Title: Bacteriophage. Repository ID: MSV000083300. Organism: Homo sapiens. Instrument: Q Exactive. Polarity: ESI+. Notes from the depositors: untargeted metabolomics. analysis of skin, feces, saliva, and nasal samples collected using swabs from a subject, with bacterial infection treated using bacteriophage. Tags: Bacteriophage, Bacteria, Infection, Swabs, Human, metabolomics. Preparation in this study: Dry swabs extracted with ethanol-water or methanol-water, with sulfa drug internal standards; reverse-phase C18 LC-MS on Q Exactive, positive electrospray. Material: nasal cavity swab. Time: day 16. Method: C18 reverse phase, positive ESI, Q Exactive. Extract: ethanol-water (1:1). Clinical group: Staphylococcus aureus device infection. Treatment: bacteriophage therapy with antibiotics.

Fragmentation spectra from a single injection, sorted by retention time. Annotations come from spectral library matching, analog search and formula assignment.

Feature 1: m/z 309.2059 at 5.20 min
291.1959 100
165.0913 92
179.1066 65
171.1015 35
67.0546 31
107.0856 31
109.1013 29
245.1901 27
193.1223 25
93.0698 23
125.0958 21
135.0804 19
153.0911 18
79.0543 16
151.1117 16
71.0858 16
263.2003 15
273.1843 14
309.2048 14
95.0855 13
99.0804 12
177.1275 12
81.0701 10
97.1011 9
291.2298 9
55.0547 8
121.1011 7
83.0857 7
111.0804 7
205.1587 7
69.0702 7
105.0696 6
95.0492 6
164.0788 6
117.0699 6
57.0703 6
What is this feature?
Fragment formulas: 291.1959 C18H27O3+, 165.0913 C10H13O2+. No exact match. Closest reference: FA 18:4;O ([M+H]+ 293.2111), shifted by +15.9949 (+O). That gives C18H28O4 ([M+H]+). Treat the relationship as a lead only.

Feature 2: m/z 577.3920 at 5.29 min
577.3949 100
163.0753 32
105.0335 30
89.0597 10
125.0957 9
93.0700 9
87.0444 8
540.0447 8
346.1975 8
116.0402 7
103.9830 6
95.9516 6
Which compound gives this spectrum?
Likely formula C28H58O10 ([M+Na]+, ion C28H58NaO10+). Likely class: Organooxygen compounds. This ion alone may not settle the call.

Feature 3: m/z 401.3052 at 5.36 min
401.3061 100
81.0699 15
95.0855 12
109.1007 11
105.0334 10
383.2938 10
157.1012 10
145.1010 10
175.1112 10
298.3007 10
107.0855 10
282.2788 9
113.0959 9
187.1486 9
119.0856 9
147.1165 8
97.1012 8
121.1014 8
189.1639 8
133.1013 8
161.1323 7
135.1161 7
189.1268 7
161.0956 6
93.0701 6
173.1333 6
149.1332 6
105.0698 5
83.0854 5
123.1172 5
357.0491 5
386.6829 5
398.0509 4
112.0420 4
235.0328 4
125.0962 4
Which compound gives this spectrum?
Assigned ions: 95.0855 C7H11+, 81.0699 C6H9+. Ion formula C26H41O3+; adduct and structure open.

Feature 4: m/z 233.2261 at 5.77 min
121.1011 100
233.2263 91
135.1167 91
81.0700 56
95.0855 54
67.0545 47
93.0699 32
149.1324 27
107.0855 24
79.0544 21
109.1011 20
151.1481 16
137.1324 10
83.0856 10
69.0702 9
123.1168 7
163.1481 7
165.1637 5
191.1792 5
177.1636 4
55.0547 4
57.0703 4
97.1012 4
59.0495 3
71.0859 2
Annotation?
Fragment formulas: 135.1167 C10H15+, 121.1011 C9H13+, 95.0855 C7H11+, 81.0700 C6H9+. Ion formula C17H29+; adduct and structure open.

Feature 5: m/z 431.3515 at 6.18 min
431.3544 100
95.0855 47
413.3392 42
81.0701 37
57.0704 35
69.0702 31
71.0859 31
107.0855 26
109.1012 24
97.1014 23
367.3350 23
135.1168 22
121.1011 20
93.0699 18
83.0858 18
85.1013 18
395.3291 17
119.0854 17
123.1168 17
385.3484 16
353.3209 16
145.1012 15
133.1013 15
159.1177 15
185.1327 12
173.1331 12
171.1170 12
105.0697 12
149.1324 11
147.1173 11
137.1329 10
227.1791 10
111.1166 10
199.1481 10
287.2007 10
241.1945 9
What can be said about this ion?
Assigned ions: 95.0855 C7H11+, 81.0701 C6H9+. Ion formula C28H47O3+; adduct and structure open. Likely class: Steroids and steroid derivatives.

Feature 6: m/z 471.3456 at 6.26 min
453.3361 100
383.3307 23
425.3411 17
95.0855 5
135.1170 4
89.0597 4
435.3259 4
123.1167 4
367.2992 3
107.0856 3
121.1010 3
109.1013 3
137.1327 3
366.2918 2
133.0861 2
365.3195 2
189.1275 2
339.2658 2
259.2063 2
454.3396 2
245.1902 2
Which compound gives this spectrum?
Fragment formulas: 453.3361 C30H45O3+, 425.3411 C29H45O2+, 383.3307 C27H43O+. Ion formula C30H47O4+; adduct and structure open.

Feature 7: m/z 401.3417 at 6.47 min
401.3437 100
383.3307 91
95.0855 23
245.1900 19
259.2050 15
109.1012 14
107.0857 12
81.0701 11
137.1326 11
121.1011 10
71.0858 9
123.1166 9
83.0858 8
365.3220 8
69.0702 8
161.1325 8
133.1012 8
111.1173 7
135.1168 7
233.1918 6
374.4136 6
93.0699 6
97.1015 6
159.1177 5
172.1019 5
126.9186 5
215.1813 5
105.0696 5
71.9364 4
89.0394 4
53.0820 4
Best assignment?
Fragments: 383.3307 C27H43O+, 245.1900 C17H25O+, 95.0855 C7H11+. Ion formula C27H45O2+; adduct and structure open.

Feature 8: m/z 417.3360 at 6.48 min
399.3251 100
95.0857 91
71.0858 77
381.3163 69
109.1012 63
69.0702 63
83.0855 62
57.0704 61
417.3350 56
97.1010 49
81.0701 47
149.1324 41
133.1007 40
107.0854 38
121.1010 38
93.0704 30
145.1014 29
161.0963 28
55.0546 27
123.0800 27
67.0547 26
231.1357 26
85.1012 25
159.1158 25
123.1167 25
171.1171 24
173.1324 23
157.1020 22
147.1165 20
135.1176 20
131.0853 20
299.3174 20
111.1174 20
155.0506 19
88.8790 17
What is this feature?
Fragment formulas: 399.3251 C27H43O2+, 381.3163 C27H41O+, 109.1012 C8H13+, 95.0857 C7H11+, 71.0858 C5H11+, 69.0702 C5H9+. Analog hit: cholestan-6-oxo-3,5-diol (LMST01010126) | CC(C)CCCC(C)C1CCC2C3CC(=O)C4(O)CC(O)CCC4(C)C3CCC12C | [M+H-H2O]+ | delta +15.9949 | +O. Ion formula C27H45O3+. Treat the relationship as a lead only.

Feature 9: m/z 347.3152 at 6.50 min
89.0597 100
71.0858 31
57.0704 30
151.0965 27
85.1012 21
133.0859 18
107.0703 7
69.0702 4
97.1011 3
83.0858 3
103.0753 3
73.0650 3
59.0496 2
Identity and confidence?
Fragments: 71.0858 C5H11+, 57.0704 C4H9+. Ion formula C20H43O4+; adduct and structure open. Likely class: Organooxygen compounds.

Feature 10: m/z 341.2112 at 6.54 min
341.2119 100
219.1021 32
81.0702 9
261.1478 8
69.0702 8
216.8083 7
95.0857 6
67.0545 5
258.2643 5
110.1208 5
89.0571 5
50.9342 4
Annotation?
Fragments: 261.1478 C16H21O3+, 219.1021 C13H15O3+, 81.0702 C6H9+, 69.0702 C5H9+. Ion formula C22H29O3+; adduct and structure open.
Structure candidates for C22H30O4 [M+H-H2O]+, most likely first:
  Cannabidiolic acid, C=C(C)C1CCC(C)=CC1c1c(O)cc(CCCCC)c(C(=O)O)c1O (0.30)
  something else (0.70)

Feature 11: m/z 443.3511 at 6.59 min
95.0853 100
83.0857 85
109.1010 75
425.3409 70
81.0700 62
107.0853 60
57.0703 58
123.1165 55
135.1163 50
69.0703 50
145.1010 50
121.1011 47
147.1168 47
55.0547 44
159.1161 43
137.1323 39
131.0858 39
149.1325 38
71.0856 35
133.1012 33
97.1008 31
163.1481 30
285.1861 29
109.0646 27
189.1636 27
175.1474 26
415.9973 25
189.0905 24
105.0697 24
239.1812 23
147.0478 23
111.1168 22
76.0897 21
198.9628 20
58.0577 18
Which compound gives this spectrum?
Fragments: 109.1010 C8H13+, 95.0853 C7H11+, 83.0857 C6H11+. Ion formula C29H47O3+; adduct and structure open.
Structure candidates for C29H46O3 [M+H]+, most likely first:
  CCC(CCC(C)C1CCC2C1(C)CCC1C23C=CC2(CC(=O)CCC12C)OO3)C(C)C (0.04)
  CCC(C=CC(C)C1CCC2C3CC(O)(O)C4=CC(=O)CCC4(C)C3CCC12C)C(C)C (0.03)
  CC(C)CCCC(C)C1CCC2C3CCC4(O)CC5OC(=O)C=C5CC4(C)C3CCC12C (0.03)
  something else (0.90)

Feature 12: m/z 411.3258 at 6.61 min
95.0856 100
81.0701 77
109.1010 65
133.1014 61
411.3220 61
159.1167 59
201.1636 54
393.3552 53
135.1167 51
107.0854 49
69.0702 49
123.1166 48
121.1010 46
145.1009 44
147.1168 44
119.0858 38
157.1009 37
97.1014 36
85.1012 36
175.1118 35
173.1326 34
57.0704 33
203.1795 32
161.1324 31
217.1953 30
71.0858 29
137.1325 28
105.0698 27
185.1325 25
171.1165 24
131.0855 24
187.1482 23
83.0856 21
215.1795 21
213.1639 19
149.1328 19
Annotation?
Fragments: 95.0856 C7H11+, 81.0701 C6H9+. Ion formula C28H43O2+; adduct and structure open.

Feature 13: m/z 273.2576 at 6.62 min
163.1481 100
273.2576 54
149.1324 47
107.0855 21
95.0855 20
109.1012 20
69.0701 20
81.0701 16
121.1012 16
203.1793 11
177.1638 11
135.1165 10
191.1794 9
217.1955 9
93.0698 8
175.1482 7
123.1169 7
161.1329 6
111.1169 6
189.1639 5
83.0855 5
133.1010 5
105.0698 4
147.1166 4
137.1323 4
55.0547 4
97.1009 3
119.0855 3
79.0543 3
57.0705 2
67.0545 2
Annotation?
Ion formula C20H33+; adduct and structure open.

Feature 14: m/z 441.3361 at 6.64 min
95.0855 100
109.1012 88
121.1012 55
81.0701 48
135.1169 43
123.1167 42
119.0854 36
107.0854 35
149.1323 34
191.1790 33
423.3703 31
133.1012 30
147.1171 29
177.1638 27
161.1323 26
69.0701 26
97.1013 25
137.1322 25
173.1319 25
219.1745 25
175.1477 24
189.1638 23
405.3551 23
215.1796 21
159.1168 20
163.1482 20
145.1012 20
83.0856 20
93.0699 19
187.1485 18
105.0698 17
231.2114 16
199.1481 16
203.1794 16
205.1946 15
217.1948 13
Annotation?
Fragment formulas: 121.1012 C9H13+, 109.1012 C8H13+, 95.0855 C7H11+, 81.0701 C6H9+. Ion formula C29H45O3+; adduct and structure open. Likely class: Prenol lipids.

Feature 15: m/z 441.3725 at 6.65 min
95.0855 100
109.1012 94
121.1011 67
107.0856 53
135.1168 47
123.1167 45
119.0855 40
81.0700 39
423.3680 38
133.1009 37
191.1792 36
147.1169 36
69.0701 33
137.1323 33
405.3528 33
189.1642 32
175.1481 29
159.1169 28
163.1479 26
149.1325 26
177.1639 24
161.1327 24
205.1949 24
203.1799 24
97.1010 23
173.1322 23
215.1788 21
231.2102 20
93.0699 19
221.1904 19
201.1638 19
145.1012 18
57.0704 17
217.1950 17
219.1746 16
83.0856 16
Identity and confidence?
Main product ions: 109.1012 C8H13+, 95.0855 C7H11+. Tentative: 22-Hydoxy-2-hopen-1-one (C30H48O2, [M+H]+), O=C1C=CC(C)(C)C2CCC3(C)C(CCC4C5(C)CCC(C(C)(C)O)C5CCC43C)C12C, or a close isomer.

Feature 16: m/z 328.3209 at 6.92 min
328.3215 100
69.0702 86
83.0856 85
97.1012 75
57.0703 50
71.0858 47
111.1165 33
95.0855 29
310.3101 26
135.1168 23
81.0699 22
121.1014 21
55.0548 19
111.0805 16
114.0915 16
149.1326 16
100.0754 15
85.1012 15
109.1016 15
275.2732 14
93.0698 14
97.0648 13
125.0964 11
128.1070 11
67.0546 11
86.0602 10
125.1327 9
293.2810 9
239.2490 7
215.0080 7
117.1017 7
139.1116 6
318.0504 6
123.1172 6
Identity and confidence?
Fragment formulas: 111.1165 C8H15+, 97.1012 C7H13+, 83.0856 C6H11+, 71.0858 C5H11+, 69.0702 C5H9+, 57.0703 C4H9+. Ion formula C20H42NO2+; adduct and structure open. Likely class: Fatty Acyls.

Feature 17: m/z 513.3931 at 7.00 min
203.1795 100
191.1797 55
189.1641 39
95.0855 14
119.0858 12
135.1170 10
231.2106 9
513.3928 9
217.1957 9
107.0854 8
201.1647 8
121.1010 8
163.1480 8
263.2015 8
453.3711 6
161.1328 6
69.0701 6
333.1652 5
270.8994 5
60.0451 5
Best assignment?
Fragments: 203.1795 C15H23+, 191.1797 C14H23+, 189.1641 C14H21+, 95.0855 C7H11+. Ion formula C33H53O4+; adduct and structure open. Likely class: Prenol lipids.

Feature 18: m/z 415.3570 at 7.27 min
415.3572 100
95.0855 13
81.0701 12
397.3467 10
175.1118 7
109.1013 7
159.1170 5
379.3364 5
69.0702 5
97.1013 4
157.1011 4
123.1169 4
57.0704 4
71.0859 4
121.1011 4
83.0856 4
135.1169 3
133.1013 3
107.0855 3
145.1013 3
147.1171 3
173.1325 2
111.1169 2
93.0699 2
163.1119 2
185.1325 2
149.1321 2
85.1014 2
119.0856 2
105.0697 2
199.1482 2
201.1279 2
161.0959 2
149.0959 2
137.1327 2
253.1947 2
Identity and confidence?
Fragments: 95.0855 C7H11+, 81.0701 C6H9+. Level 3: related to the [M+H]+ ion of 7-Oxocholesterol, CC(C)CCCC(C)C1CCC2C3C(=O)C=C4CC(O)CCC4(C)C3CCC12C, with +CH2 (+14.0157 Da). That gives C28H46O2 ([M+H]+). Likely change: one more CH2 (methylated form or homolog). The scaffold is a hypothesis.

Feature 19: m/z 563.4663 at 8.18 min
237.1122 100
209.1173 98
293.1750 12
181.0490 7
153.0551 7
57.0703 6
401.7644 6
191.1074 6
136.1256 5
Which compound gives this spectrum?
Assigned ions: 293.1750 C17H25O4+, 237.1122 C13H17O4+, 209.1173 C12H17O3+, 181.0490 C9H9O4+, 153.0551 C8H9O3+, 57.0703 C4H9+. Likely formula C35H62O5 ([M+H]+, ion C35H63O5+).
